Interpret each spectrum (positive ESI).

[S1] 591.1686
Mz 307.0779 Int 100 <C15H15O7+>; Mz 308.0822 Int 13; Mz 183.0604 Int 12 <C7H12NaO4+>; Mz 179.0285 Int 7; Mz 311.1116 Int 7; Mz 309.0930 Int 6; Mz 169.0460 Int 6 <C6H10NaO4+>; Mz 319.0761 Int 4; Mz 180.0333 Int 4; Mz 295.1140 Int 3; Mz 301.0720 Int 3; Mz 310.0948 Int 3; Mz 309.1276 Int 2; Mz 151.0370 Int 2
Annotation: The ion is C26H32NaO14+. Retention time: 150 s.

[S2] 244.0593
Mz 244.0592 Int 100 <C13H10NO4+ precursor>; Mz 198.0529 Int 11 <C12H8NO2+ (loss of CH2O2)>; Mz 122.0221 Int 6 <C6H4NO2+ (loss of C7H6O2)>; Mz 226.0476 Int 4 <C13H8NO3+ (loss of H2O)>; Mz 214.0478 Int 3 <C12H8NO3+ (loss of CH2O)>; Mz 140.0324 Int 2 <C6H6NO3+ (loss of C7H4O)>; Mz 199.0557 Int 2; Mz 242.0436 Int 2; Mz 170.0587 Int 2 <C11H8NO+ (loss of C2H2O3)>; Mz 215.0524 Int 2; Mz 123.0782 Int 1; Mz 188.0664 Int 1; Mz 174.0532 Int 1 <C10H8NO2+ (loss of C3H2O2)>; Mz 216.0632 Int 1 <C12H10NO3+ (loss of CO)>; Mz 115.0528 Int 1 <C9H7+ (loss of C4H3NO4)>; Mz 121.1006 Int 1; Mz 202.0529 Int 1; Mz 172.0768 Int 1
Annotation: The ion is C13H10NO4+. Retention time: 157 s.
Structure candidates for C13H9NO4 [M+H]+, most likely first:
0.07 1,3,5-trihydroxy-10H-acridin-9-one, O=c1c2cccc(O)c2[nH]c2cc(O)cc(O)c12
0.06 1,3,7-trihydroxy-10H-acridin-9-one, O=c1c2cc(O)ccc2[nH]c2cc(O)cc(O)c12
0.87 none of these

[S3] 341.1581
Mz 199.1103 Int 100 <C14H15O+ (loss of C3H10O6)>; Mz 105.0682 Int 73 <C8H9+>; Mz 143.0837 Int 58 <C11H11+ (loss of C6H14O7)>; Mz 171.0780 Int 43 <C12H11O+ (loss of C5H14O6)>; Mz 217.1204 Int 40 <C14H17O2+ (loss of C3H8O5)>; Mz 107.0843 Int 37 <C8H11+>; Mz 133.0632 Int 33 <C9H9O+>; Mz 131.0829 Int 33; Mz 129.0667 Int 30; Mz 209.0784 Int 28 <C11H13O4+ (loss of C6H12O3)>; Mz 147.0783 Int 27 <C10H11O+ (loss of C7H14O6)>; Mz 151.0739 Int 27 <C9H11O2+ (loss of C8H14O5)>; Mz 149.0939 Int 25 <C10H13O+ (loss of C7H12O6)>; Mz 121.0639 Int 24 <C8H9O+>; Mz 157.0632 Int 24 <C11H9O+ (loss of C6H16O6)>; Mz 245.1150 Int 24 <C15H17O3+ (loss of C2H8O4)>; Mz 227.1034 Int 23 <C15H15O2+ (loss of C2H10O5)>; Mz 171.1167 Int 22
Annotation: Ion C17H25O7+, likely [M+H]+ of C17H24O7; structure open. Retention time: 183 s.

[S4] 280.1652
Mz 121.0747 Int 100 <C7H9N2+ (loss of C7H13NO3)>; Mz 149.0694 Int 44 <C8H9N2O+ (loss of C6H13NO2)>; Mz 139.0851 Int 41 <C7H11N2O+ (loss of C7H11NO2)>; Mz 123.0897 Int 13 <C7H11N2+ (loss of C7H11NO3)>; Mz 280.1653 Int 10 <C14H22N3O3+ precursor>; Mz 219.0675 Int 7; Mz 234.1600 Int 5; Mz 167.0814 Int 5; Mz 122.0788 Int 5; Mz 143.0837 Int 5 <C11H11+ (loss of C3H11N3O3)>; Mz 191.0672 Int 4; Mz 131.0835 Int 4; Mz 173.0571 Int 4; Mz 164.0702 Int 3; Mz 201.0532 Int 3; Mz 79.0519 Int 3; Mz 145.0998 Int 3; Mz 137.0952 Int 3
Annotation: Ion C14H22N3O3+, likely [M+H]+ of C14H21N3O3; structure open. Likely class: Carboxylic acids and derivatives. Retention time: 187 s.
Structure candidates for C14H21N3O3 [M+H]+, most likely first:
0.06 Cc1nc(C)c(C(=O)NC(CC(C)C)C(=O)O)nc1C
0.04 CCC(C)C(NC(=O)c1nc(C)c(C)nc1C)C(=O)O
0.90 none of these

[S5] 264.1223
Mz 216.0640 Int 100 <C12H10NO3+ (loss of C2H8O)>; Mz 70.0645 Int 22 <C4H8N+ (loss of C10H10O4)>; Mz 217.0669 Int 15; Mz 121.0647 Int 15; Mz 116.0686 Int 13 <C5H10NO2+ (loss of C9H8O2)>; Mz 103.0528 Int 13 <C8H7+ (loss of C6H11NO4)>; Mz 160.0743 Int 12 <C10H10NO+ (loss of C4H8O3)>; Mz 170.0583 Int 9 <C11H8NO+ (loss of C3H10O3)>; Mz 144.0793 Int 6 <C10H10N+ (loss of C4H8O4)>; Mz 115.0540 Int 6 <C9H7+ (loss of C5H11NO4)>; Mz 114.0534 Int 6 <C5H8NO2+ (loss of C9H10O2)>; Mz 218.1129 Int 5; Mz 91.0531 Int 5 <C7H7+ (loss of C7H11NO4)>; Mz 171.0654 Int 3; Mz 128.0578 Int 3; Mz 79.0518 Int 3; Mz 198.0541 Int 3; Mz 77.0392 Int 3
Annotation: Ion C14H18NO4+, likely [M+H]+ of C14H17NO4; structure open. Likely class: Carboxylic acids and derivatives. Retention time: 187 s.

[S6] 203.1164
Mz 144.0792 Int 100 <C10H10N+ (loss of C2H5NO)>; Mz 143.0745 Int 16; Mz 155.0593 Int 14 <C10H7N2+ (loss of C2H8O)>; Mz 117.0669 Int 8; Mz 145.0827 Int 7; Mz 115.0546 Int 6; Mz 91.0520 Int 6; Mz 141.0638 Int 6; Mz 128.0643 Int 6; Mz 123.0797 Int 6 <C8H11O+ (loss of C4H4N2)>; Mz 119.0823 Int 5; Mz 105.0431 Int 4 <C6H5N2+ (loss of C6H10O)>
Annotation: Ion formula probably C12H15N2O+. Possibly formed in the source. Retention time: 188 s.

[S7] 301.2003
Mz 95.0842 Int 100 <C7H11+>; Mz 119.0842 Int 48 <C9H11+ (loss of C7H18O5)>; Mz 93.0683 Int 46 <C7H9+>; Mz 91.0532 Int 46 <C7H7+>; Mz 131.0836 Int 45 <C10H11+ (loss of C6H18O5)>; Mz 121.0998 Int 43 <C9H13+ (loss of C7H16O5)>; Mz 133.0990 Int 41 <C10H13+ (loss of C6H16O5)>; Mz 145.1006 Int 40 <C11H13+ (loss of C5H16O5)>; Mz 163.1479 Int 40; Mz 81.0693 Int 40 <C6H9+>; Mz 105.0687 Int 39 <C8H9+ (loss of C8H20O5)>; Mz 79.0541 Int 38 <C6H7+>; Mz 161.1313 Int 38 <C12H17+ (loss of C4H12O5)>; Mz 107.0837 Int 34 <C8H11+ (loss of C8H18O5)>; Mz 117.0677 Int 29; Mz 135.1155 Int 28 <C10H15+ (loss of C6H14O5)>; Mz 159.1159 Int 28 <C12H15+ (loss of C4H14O5)>; Mz 109.1002 Int 25 <C8H13+ (loss of C8H16O5)>
Annotation: Ion C16H29O5+, likely [M+H]+ of C16H28O5; structure open. Retention time: 191 s.

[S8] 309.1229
Mz 91.0531 Int 100 <C7H7+>; Mz 118.0637 Int 53 <C8H8N+ (loss of C10H9NO3)>; Mz 146.0587 Int 11 <C9H8NO+ (loss of C9H9NO2)>; Mz 264.1019 Int 11; Mz 292.0963 Int 8; Mz 92.0566 Int 8; Mz 193.1002 Int 7 <C15H13+ (loss of C3H4N2O3)>; Mz 174.0535 Int 6 <C10H8NO2+ (loss of C8H9NO)>; Mz 119.0682 Int 6; Mz 236.1068 Int 6; Mz 173.0701 Int 5 <C10H9N2O+ (loss of C8H8O2)>; Mz 208.1110 Int 4 <C15H14N+ (loss of C3H3NO3)>; Mz 130.0636 Int 4; Mz 115.0527 Int 4; Mz 131.0481 Int 3; Mz 191.0843 Int 2; Mz 119.0489 Int 2
Annotation: The ion is C18H17N2O3+. Retention time: 208 s.

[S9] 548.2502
Mz 548.2509 Int 100 <C27H31FN9O3+ precursor>; Mz 480.1877 Int 77 <C22H23FN9O3+ (loss of C5H8)>; Mz 288.1220 Int 30; Mz 356.1850 Int 26; Mz 481.1907 Int 22; Mz 193.0706 Int 18; Mz 351.1290 Int 17; Mz 210.1267 Int 12; Mz 322.1296 Int 12; Mz 390.1917 Int 8 <C19H25FN5O3+ (loss of C8H6N4)>; Mz 462.1760 Int 7 <C22H21FN9O2+ (loss of C5H10O)>; Mz 546.2344 Int 7; Mz 478.1717 Int 7 <C22H21FN9O3+ (loss of C5H10)>; Mz 333.1179 Int 6; Mz 350.1206 Int 6 <C18H16N5O3+ (loss of C9H15FN4)>; Mz 357.1888 Int 6; Mz 450.1776 Int 6; Mz 289.1259 Int 6
Annotation: Precursor ion composition C27H31FN9O3+; no structure assigned. Retention time: 209 s.

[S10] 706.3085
Mz 706.3085 Int 100 <C40H39F3N7O2+ precursor>; Mz 638.2457 Int 48; Mz 639.2477 Int 15; Mz 632.2715 Int 11 <C37H33F3N7+ (loss of C3H6O2)>; Mz 356.1862 Int 8; Mz 548.2514 Int 7; Mz 704.2952 Int 7; Mz 390.1920 Int 6; Mz 676.2980 Int 6 <C39H37F3N7O+ (loss of CH2O)>; Mz 288.1216 Int 6; Mz 703.2808 Int 5; Mz 688.2958 Int 5 <C40H37F3N7O+ (loss of H2O)>; Mz 633.2755 Int 4; Mz 636.2280 Int 4 <C35H29F3N7O2+ (loss of C5H10)>; Mz 608.2349 Int 4 <C34H29F3N7O+ (loss of C6H10O)>; Mz 480.1852 Int 4; Mz 640.2553 Int 3; Mz 560.2507 Int 3
Annotation: Level 4: C40H38F3N7O2 | [M+H]+. Retention time: 210 s.

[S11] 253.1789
Mz 179.1056 Int 100 <C11H15O2+ (loss of C4H10O)>; Mz 137.0948 Int 14 <C9H13O+ (loss of C6H12O2)>; Mz 109.0996 Int 11 <C8H13+ (loss of C7H12O3)>; Mz 133.1003 Int 10 <C10H13+ (loss of C5H12O3)>; Mz 123.1159 Int 9 <C9H15+ (loss of C6H10O3)>; Mz 151.1103 Int 8 <C10H15O+ (loss of C5H10O2)>; Mz 180.1088 Int 8; Mz 95.0842 Int 7 <C7H11+ (loss of C8H14O3)>; Mz 119.0851 Int 7 <C9H11+ (loss of C6H14O3)>; Mz 233.0793 Int 7; Mz 137.0586 Int 6 <C8H9O2+ (loss of C7H16O)>; Mz 105.0680 Int 6 <C8H9+ (loss of C7H16O3)>; Mz 107.0832 Int 6; Mz 81.0690 Int 5 <C6H9+ (loss of C9H16O3)>; Mz 147.1136 Int 5; Mz 93.0682 Int 5 <C7H9+ (loss of C8H16O3)>; Mz 131.0843 Int 3; Mz 123.0793 Int 3
Annotation: Ion C15H25O3+, likely [M+H]+ of C15H24O3; structure open. Retention time: 233 s.

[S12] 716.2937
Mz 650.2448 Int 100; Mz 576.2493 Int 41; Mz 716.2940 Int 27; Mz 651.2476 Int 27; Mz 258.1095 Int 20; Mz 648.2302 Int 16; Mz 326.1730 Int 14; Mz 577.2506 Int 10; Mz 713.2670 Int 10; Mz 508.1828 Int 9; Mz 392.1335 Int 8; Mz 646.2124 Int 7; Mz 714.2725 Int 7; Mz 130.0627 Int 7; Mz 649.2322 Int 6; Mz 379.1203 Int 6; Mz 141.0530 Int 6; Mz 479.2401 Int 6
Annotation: Unknown. Retention time: 234 s.

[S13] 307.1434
Mz 91.0531 Int 100 <C7H7+>; Mz 132.0791 Int 67 <C9H10N+ (loss of C10H9NO2)>; Mz 279.1480 Int 62 <C18H19N2O+ (loss of CO)>; Mz 188.0933 Int 47 <C11H12N2O+•>; Mz 187.0852 Int 12 <C11H11N2O+ (loss of C8H8O)>; Mz 280.1540 Int 9; Mz 92.0567 Int 8; Mz 133.0837 Int 8; Mz 130.0629 Int 7; Mz 111.0540 Int 7 <C5H7N2O+ (loss of C14H12O)>; Mz 216.0887 Int 6; Mz 234.1270 Int 6; Mz 189.0966 Int 4; Mz 159.0885 Int 4; Mz 117.0557 Int 4; Mz 120.0788 Int 3; Mz 307.1457 Int 2; Mz 134.0914 Int 2
Annotation: Ion C19H19N2O2+, likely [M+H]+ of C19H18N2O2; structure open. Retention time: 235 s.
Structure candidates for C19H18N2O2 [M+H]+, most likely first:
0.45 diphenylalazine A, CN1C(=O)C(Cc2ccccc2)NC(=O)C1=Cc1ccccc1
0.03 O=C1NC(Cc2ccccc2)C(=O)N2Cc3ccccc3CC12
0.52 none of these

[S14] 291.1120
Mz 119.0713 Int 100 <C8H9N+•>; Mz 104.0480 Int 85 <C7H6N+ (loss of C11H9NO2)>; Mz 118.0632 Int 56 <C8H8N+ (loss of C10H7NO2)>; Mz 157.0750 Int 48 <C10H9N2+ (loss of C8H6O2)>; Mz 173.0699 Int 46 <C10H9N2O+ (loss of C8H6O)>; Mz 263.1178 Int 39; Mz 116.0482 Int 29 <C8H6N+ (loss of C10H9NO2)>; Mz 91.0525 Int 22 <C7H7+ benzyl/tropylium>; Mz 185.0702 Int 20 <C11H9N2O+ (loss of C7H6O)>; Mz 220.1103 Int 17 <C16H14N+ (loss of C2HNO2)>; Mz 291.1126 Int 16 <C18H15N2O2+ precursor>; Mz 130.0635 Int 10 <C9H8N+ (loss of C9H7NO2)>; Mz 117.0543 Int 8; Mz 142.0625 Int 6; Mz 264.1202 Int 6; Mz 120.0742 Int 6; Mz 218.0938 Int 6 <C16H12N+ (loss of C2H3NO2)>; Mz 235.1223 Int 6
Annotation: C18H14N2O2, seen as [M+H]+. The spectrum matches Piperafizine B, O=c1[nH]c(=Cc2ccccc2)c(=O)[nH]c1=Cc1ccccc1 (MSI level 2). Class: Organoheterocyclic compounds / Diazines. Retention time: 250 s.

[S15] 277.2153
Mz 93.0684 Int 100 <C7H9+ (loss of C11H20O2)>; Mz 107.0834 Int 63; Mz 151.1090 Int 60; Mz 135.1154 Int 56 <C10H15+ (loss of C8H14O2)>; Mz 91.0531 Int 54 <C7H7+ (loss of C11H22O2)>; Mz 121.1002 Int 46 <C9H13+ (loss of C9H16O2)>; Mz 95.0842 Int 45 <C7H11+ (loss of C11H18O2)>; Mz 81.0688 Int 44 <C6H9+ (loss of C12H20O2)>; Mz 277.2153 Int 44 <C18H29O2+ precursor>; Mz 79.0532 Int 41 <C6H7+ (loss of C12H22O2)>; Mz 105.0685 Int 31 <C8H9+ (loss of C10H20O2)>; Mz 109.0993 Int 29 <C8H13+ (loss of C10H16O2)>; Mz 105.0439 Int 23; Mz 179.1413 Int 23 <C12H19O+ (loss of C6H10O)>; Mz 163.1092 Int 20; Mz 133.0995 Int 20 <C10H13+ (loss of C8H16O2)>; Mz 95.0480 Int 20 <C6H7O+ (loss of C12H22O)>; Mz 119.0849 Int 20 <C9H11+ (loss of C9H18O2)>
Annotation: The ion is C18H29O2+. Retention time: 309 s.

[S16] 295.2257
Mz 151.1111 Int 100 <C10H15O+ (loss of C8H16O2)>; Mz 93.0684 Int 52 <C7H9+>; Mz 179.1417 Int 51 <C12H19O+ (loss of C6H12O2)>; Mz 95.0839 Int 35 <C7H11+>; Mz 91.0529 Int 35 <C7H7+>; Mz 107.0843 Int 34 <C8H11+ (loss of C10H20O3)>; Mz 135.1149 Int 31 <C10H15+ (loss of C8H16O3)>; Mz 109.1004 Int 29 <C8H13+ (loss of C10H18O3)>; Mz 79.0532 Int 29 <C6H7+>; Mz 81.0692 Int 25 <C6H9+>; Mz 163.1100 Int 25 <C11H15O+ (loss of C7H16O2)>; Mz 97.0635 Int 23 <C6H9O+ (loss of C12H22O2)>; Mz 133.0996 Int 22 <C10H13+ (loss of C8H18O3)>; Mz 277.2165 Int 22; Mz 105.0680 Int 21 <C8H9+ (loss of C10H22O3)>; Mz 83.0483 Int 20 <C5H7O+>; Mz 147.1152 Int 19 <C11H15+ (loss of C7H16O3)>; Mz 95.0473 Int 18 <C6H7O+>
Annotation: The ion is C18H31O3+. Retention time: 311 s.

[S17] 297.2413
Mz 147.1148 Int 100 <C11H15+ (loss of C7H18O3)>; Mz 81.0689 Int 39 <C6H9+>; Mz 95.0836 Int 31; Mz 105.0681 Int 29 <C8H9+ (loss of C10H24O3)>; Mz 119.0837 Int 28 <C9H11+ (loss of C9H22O3)>; Mz 121.0992 Int 23 <C9H13+ (loss of C9H20O3)>; Mz 163.1094 Int 22 <C11H15O+ (loss of C7H18O2)>; Mz 107.0842 Int 19 <C8H11+ (loss of C10H22O3)>; Mz 91.0517 Int 19; Mz 99.0793 Int 18 <C6H11O+ (loss of C12H22O2)>; Mz 165.1252 Int 18 <C11H17O+ (loss of C7H16O2)>; Mz 93.0682 Int 18 <C7H9+>; Mz 79.0534 Int 17 <C6H7+>; Mz 153.1247 Int 16; Mz 163.1482 Int 16; Mz 109.0988 Int 14; Mz 133.0995 Int 14 <C10H13+ (loss of C8H20O3)>; Mz 135.1155 Int 14 <C10H15+ (loss of C8H18O3)>
Annotation: The ion is C18H33O3+. Retention time: 322 s.

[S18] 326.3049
Mz 105.0688 Int 100 <C8H9+>; Mz 308.2932 Int 93 <C20H38NO+ (loss of H2O)>; Mz 131.0474 Int 72; Mz 95.0838 Int 70 <C7H11+>; Mz 81.0686 Int 59 <C6H9+>; Mz 121.1000 Int 58 <C9H13+>; Mz 135.1151 Int 47 <C10H15+ (loss of C10H25NO2)>; Mz 93.0686 Int 46 <C7H9+>; Mz 309.2828 Int 46; Mz 103.0530 Int 37 <C8H7+>; Mz 169.0999 Int 36; Mz 107.0839 Int 35 <C8H11+>; Mz 145.0630 Int 34; Mz 183.0783 Int 32; Mz 83.0853 Int 32 <C6H11+>; Mz 79.0531 Int 32 <C6H7+>; Mz 131.0842 Int 31 <C10H11+ (loss of C10H29NO2)>; Mz 197.0949 Int 30
Annotation: The ion is C20H40NO2+. Retention time: 349 s.

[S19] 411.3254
Mz 173.0948 Int 100 <C12H13O+>; Mz 191.1051 Int 79 <C12H15O2+>; Mz 175.1099 Int 20 <C12H15O+>; Mz 174.0985 Int 13; Mz 393.3165 Int 11; Mz 192.1093 Int 10; Mz 145.1001 Int 9 <C11H13+>; Mz 209.0777 Int 9; Mz 215.1426 Int 6; Mz 183.1151 Int 6 <C14H15+>; Mz 213.1252 Int 6 <C15H17O+ (loss of C13H26O)>; Mz 123.0406 Int 6; Mz 109.0994 Int 6 <C8H13+>; Mz 223.0932 Int 6; Mz 155.0851 Int 6; Mz 69.0691 Int 5 <C5H9+>; Mz 171.0797 Int 5 <C12H11O+>; Mz 121.0995 Int 5 <C9H13+>
Annotation: The ion is C28H43O2+. Retention time: 381 s.

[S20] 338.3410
Mz 338.3414 Int 100 <C22H44NO+ precursor>; Mz 83.0841 Int 88 <C6H11+>; Mz 135.1150 Int 84 <C10H15+>; Mz 121.0998 Int 83 <C9H13+>; Mz 100.0740 Int 83 <C5H10NO+>; Mz 114.0896 Int 74 <C6H12NO+>; Mz 95.0841 Int 68 <C7H11+>; Mz 149.1307 Int 61 <C11H17+ (loss of C11H27NO)>; Mz 97.0997 Int 58 <C7H13+>; Mz 107.0836 Int 54 <C8H11+>; Mz 111.0797 Int 53 <C7H11O+>; Mz 109.0996 Int 46 <C8H13+>; Mz 125.0943 Int 44 <C8H13O+>; Mz 111.1149 Int 44 <C8H15+>; Mz 303.3039 Int 44; Mz 128.1052 Int 43 <C7H14NO+>; Mz 69.0685 Int 42 <C5H9+>; Mz 97.0641 Int 41 <C6H9O+>
Annotation: [M+H]+ of FA 22:1 amide, C22H43NO; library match, given at the level the spectrum supports. Retention time: 412 s.

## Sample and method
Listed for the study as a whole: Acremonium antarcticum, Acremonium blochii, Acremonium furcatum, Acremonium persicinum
Mass spectrometer: impact HD
Preparation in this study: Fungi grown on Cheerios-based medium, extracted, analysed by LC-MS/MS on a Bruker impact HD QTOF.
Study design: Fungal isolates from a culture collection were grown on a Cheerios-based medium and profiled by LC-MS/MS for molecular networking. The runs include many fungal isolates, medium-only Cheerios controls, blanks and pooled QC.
Medium: Cheerios-based medium
Method: LC-MS/MS, Bruker impact HD
Dataset: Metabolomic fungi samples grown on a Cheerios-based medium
Keywords: Metabolomic, fungi, Microbes, Cheerios
